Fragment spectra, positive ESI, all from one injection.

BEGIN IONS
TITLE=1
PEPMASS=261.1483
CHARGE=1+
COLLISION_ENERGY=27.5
69.0342 398 C4H5O+
79.0549 133 C6H7+
81.0341 248 C5H5O+
81.0705 209 C6H9+
91.0547 192 C7H7+
93.0704 694 C7H9+
105.0703 282 C8H9+
107.0859 979 C8H11+
119.0858 161 C9H11+
135.1168 525 C10H15+
145.1012 182 C11H13+
163.1117 321 C11H15O+
243.1377 136 C16H19O2+
261.1484 999 precursor
END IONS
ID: The ion is C16H21O3+.

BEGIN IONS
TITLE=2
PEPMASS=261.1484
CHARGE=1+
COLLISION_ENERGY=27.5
69.0343 379 C4H5O+
81.0342 225 C5H5O+
81.0705 234 C6H9+
91.0547 193 C7H7+
93.0704 696 C7H9+
105.0703 328 C8H9+
107.0859 880 C8H11+
119.0858 164 C9H11+
123.0806 133 C8H11O+
135.1168 447 C10H15+
145.1011 179 C11H13+
163.1116 362 C11H15O+
243.1377 148 C16H19O2+
261.1485 999 precursor
END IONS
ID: The ion is C16H21O3+.

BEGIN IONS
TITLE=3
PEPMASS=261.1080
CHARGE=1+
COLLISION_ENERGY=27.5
70.0659 137 C4H8N+
71.0498 99 C4H7O+
72.0451 169 C3H6NO+
74.0244 116 C2H4NO2+
81.0342 393 C5H5O+
84.0451 118 C4H6NO+
98.0606 471 C5H8NO+
99.0446 999 C5H7O2+
99.0549 164 C4H7N2O+
116.0708 400 C5H10NO2+
118.0502 70 C4H8NO3+
145.0609 311 C5H9N2O3+
146.0444 122 C5H8NO4+
261.1075 114 precursor
END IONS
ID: Ion C10H17N2O6+, likely [M+H]+ of C10H16N2O6; structure open. Likely class: Carboxylic acids and derivatives.

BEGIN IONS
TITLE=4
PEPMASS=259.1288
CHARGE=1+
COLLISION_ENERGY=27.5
67.0424 132
74.0244 474 C2H4NO2+
81.0342 100 C5H5O+
82.0658 999 C5H8N+
84.0450 646 C4H6NO+
84.0814 73 C5H10N+
86.0970 95 C5H12N+
88.0399 255 C3H6NO2+
100.0761 336 C5H10NO+
130.0500 291 C5H8NO3+
130.0863 369 C6H12NO2+
196.0967 138 C10H14NO3+
242.1023 71 C11H16NO5+
259.1286 257 precursor
END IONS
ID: Ion C11H19N2O5+, likely [M+H]+ of C11H18N2O5; structure open.

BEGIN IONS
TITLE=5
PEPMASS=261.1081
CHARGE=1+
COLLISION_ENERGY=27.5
72.0450 63 C3H6NO+
74.0244 342 C2H4NO2+
98.0605 999 C5H8NO+
116.0709 214 C5H10NO2+
118.0501 91 C4H8NO3+
146.0450 105 C5H8NO4+
152.0706 141 C8H10NO2+
161.0712 63 C9H9N2O+
179.0816 160 C9H11N2O2+
180.0655 557 C9H10NO3+
197.0921 135 C9H13N2O3+
225.0868 126 C10H13N2O4+
226.0709 159 C10H12NO5+
243.0976 84 C10H15N2O5+
END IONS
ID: Ion C10H17N2O6+, likely [M+H]+ of C10H16N2O6; structure open. Likely class: Carboxylic acids and derivatives.

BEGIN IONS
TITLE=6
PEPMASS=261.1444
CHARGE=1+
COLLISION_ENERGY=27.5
56.0503 71 C3H6N+
56.9656 68
74.0244 59 C2H4NO2+
84.0450 999 C4H6NO+
86.0970 925 C5H12N+
98.0605 139 C5H8NO+
102.0554 180 C4H8NO2+
132.1020 500 C6H14NO2+
146.0445 99 C5H8NO4+
172.0969 71 C8H14NO3+
197.1284 556 C10H17N2O2+
200.0918 65 C9H14NO4+
217.1183 92 C9H17N2O4+
243.1339 456 C11H19N2O4+
END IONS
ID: Ion C11H21N2O5+, likely [M+H]+ of C11H20N2O5; structure open.
Ranked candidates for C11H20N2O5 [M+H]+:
  43% glutamylisoleucine, CCC(C)C(NC(=O)C(N)CCC(=O)O)C(=O)O
  3% Glu-Leu, CC(C)CC(NC(=O)C(N)CCC(=O)O)C(=O)O
  3% gamma-Glu-Ile, CCC(C)C(NC(=O)CCC(N)C(=O)O)C(=O)O
  51% something else

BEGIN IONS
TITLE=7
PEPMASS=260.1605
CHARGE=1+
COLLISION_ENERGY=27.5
56.0504 84 C3H6N+
74.0244 107 C2H4NO2+
83.0610 711 C4H7N2+
84.0450 962 C4H6NO+
84.0815 135 C5H10N+
86.0971 999 C5H12N+
101.0714 78 C4H9N2O+
132.1020 294 C6H14NO2+
157.1338 102 C8H17N2O+
196.1446 67 C10H18N3O+
197.1286 337 C10H17N2O2+
242.1499 661 C11H20N3O3+
243.0797 57
243.1340 341 C11H19N2O4+
END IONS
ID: Ion C11H22N3O4+, likely [M+H]+ of C11H21N3O4; structure open. Likely class: Carboxylic acids and derivatives.
Ranked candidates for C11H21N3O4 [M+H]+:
  10% Gln-Ile, CCC(C)C(NC(=O)C(N)CCC(N)=O)C(=O)O
  6% Gln-Leu, CC(C)CC(NC(=O)C(N)CCC(N)=O)C(=O)O
  84% something else

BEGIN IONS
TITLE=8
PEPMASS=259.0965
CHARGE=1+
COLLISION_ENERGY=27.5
53.0394 131 C4H5+
91.0548 110 C7H7+
97.0653 141 C6H9O+
109.0287 332 C6H5O2+
115.0546 128 C9H7+
141.0697 128 C11H9+
160.0519 498 C10H8O2+•
161.0598 963 C10H9O2+
189.0911 811 C12H13O2+
195.0802 92 C14H11O+
213.0906 115 C14H13O2+
215.0702 377 C13H11O3+
217.0859 246 C13H13O3+
259.0966 999 precursor
END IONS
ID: The ion is C15H15O4+.

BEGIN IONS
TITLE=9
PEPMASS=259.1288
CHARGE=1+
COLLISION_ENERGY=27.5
67.0424 132
74.0244 474 C2H4NO2+
81.0342 100 C5H5O+
82.0658 999 C5H8N+
84.0450 646 C4H6NO+
84.0814 73 C5H10N+
86.0970 95 C5H12N+
88.0399 255 C3H6NO2+
100.0761 336 C5H10NO+
130.0500 291 C5H8NO3+
130.0863 369 C6H12NO2+
196.0967 138 C10H14NO3+
242.1023 71 C11H16NO5+
259.1286 257 precursor
END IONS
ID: Ion C11H19N2O5+, likely [M+H]+ of C11H18N2O5; structure open. Likely class: Carboxylic acids and derivatives.

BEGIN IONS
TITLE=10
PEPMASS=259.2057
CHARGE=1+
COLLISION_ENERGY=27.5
69.0706 293 C5H9+
85.0655 218 C5H9O+
105.0703 298 C8H9+
107.0859 199 C8H11+
119.0858 505 C9H11+
123.1171 219 C9H15+
133.1012 333 C10H13+
145.1012 330 C11H13+
147.1169 211 C11H15+
159.1170 328 C12H15+
161.1325 297 C12H17+
175.1483 772 C13H19+
201.1637 251 C15H21+
259.2058 999 precursor
END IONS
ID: The ion is C18H27O+. Likely class: Prenol lipids.

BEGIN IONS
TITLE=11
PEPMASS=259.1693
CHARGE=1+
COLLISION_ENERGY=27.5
57.0707 34
91.0547 116 C7H7+
105.0703 170 C8H9+
117.0701 170 C9H9+
129.0699 78 C10H9+
131.0856 999 C10H11+
143.0856 79 C11H11+
145.1011 312 C11H13+
157.1011 58 C12H13+
159.1165 31
223.1481 55 C17H19+
259.1694 182 precursor
END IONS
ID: The ion is C17H23O2+.

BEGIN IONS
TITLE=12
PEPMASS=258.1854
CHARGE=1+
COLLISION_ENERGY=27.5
129.0701 52 C10H9+
132.0808 34
146.0965 174 C10H12N+
160.1122 648 C11H14N+
161.1200 999 C11H15N+•
165.0782 44
230.1901 51 C16H24N+
258.1855 555 precursor
END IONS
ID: The ion is C17H24NO+.

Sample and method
Organism listed for the study: Hemerocallis fulva
Instrument: Q Exactive
Title: Reference metabolome of Hemerocallis fulva, several tissues, redundant spectra removed
